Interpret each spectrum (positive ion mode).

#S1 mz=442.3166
strong (>30%): 117.0548 [C5H9O3+]
medium (5-30%): 85.1014 [C6H13+] 87.0442 [C4H7O2+] 121.0649 [C8H9O+] 135.0806 [C9H11O+] 165.0913 [C10H13O2+] 179.1068 [C11H15O2+] 291.2313 [C19H31O2+ loss of C5H13NO4] 299.1485 [C15H23O6+ loss of C9H21N]
weak (<5%): 95.0857 149.0960 161.0812 161.0963 221.1183 247.2054 [C17H27O+ loss of C7H17NO5] 442.3148 [C24H44NO6+ precursor]
Identity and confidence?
Likely formula C24H40O6 ([M+NH4]+, ion C24H44NO6+). Likely class: Phenol ethers. RT = 659 s.
Ranked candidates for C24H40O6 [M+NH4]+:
  CCCCCCCCCc1ccc(OCCOCCOCCOCC(=O)OC)cc1, p=43%
  CCCCCCC(C)(C)c1ccc(OCCOCCOCCOCC(=O)OC)cc1 (in silico), p=4%
  not listed, p=53%

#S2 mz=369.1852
strong (>30%): 235.0757 [C16H11O2+ loss of C10H14] 291.1378 [C20H19O2+ loss of C6H6] 369.1854 [C26H25O2+ precursor]
medium (5-30%): 217.0653 [C16H9O+ loss of C10H16O]
Best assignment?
Composition C26H25O2+; not identified further. RT = 660 s

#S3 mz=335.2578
strong (>30%): 303.2315 [C20H31O2+ loss of CH4O] 335.2570 [C21H35O3+ precursor]
medium (5-30%): 81.0702 [C6H9+] 83.0857 [C6H11+] 93.0700 [C7H9+] 95.0857 [C7H11+] 97.1015 [C7H13+] 107.0856 [C8H11+] 109.1013 [C8H13+] 119.0858 [C9H11+] 121.1013 [C9H13+] 123.1170 [C9H15+] 133.1011 [C10H13+] 135.1173 [C10H15+] 147.1171 [C11H15+ loss of C10H20O3] 149.0963 [C10H13O+ loss of C11H22O2] 163.1121 [C11H15O+ loss of C10H20O2] 175.1482 [C13H19+ loss of C8H16O3] 187.1483 [C14H19+ loss of C7H16O3] 191.1436 [C13H19O+ loss of C8H16O2] 275.2371 [C19H31O+ loss of C2H4O2] 285.2215 [C20H29O+ loss of CH6O2]
Which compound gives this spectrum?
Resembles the [M+H]+ spectrum of a known compound (CC1=C(CCC(C)CC(=O)O)C2(C)CCCC(C)(C)C2C(=O)C1, m/z 321.2424); the precursor differs by +CH2. (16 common, 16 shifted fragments) Ion C21H35O3+, neutral C21H34O3. Likely change: one more CH2 (methylated form or homolog). Treat the relationship as a lead only. RT = 661 s

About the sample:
Source given for the study: environmental samples
Mass spectrometer: Q-Exactive
Preparation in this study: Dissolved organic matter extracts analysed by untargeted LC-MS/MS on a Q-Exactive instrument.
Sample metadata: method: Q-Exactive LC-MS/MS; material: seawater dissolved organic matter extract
Title: DOM Scripps Pier - 02162016
Tags: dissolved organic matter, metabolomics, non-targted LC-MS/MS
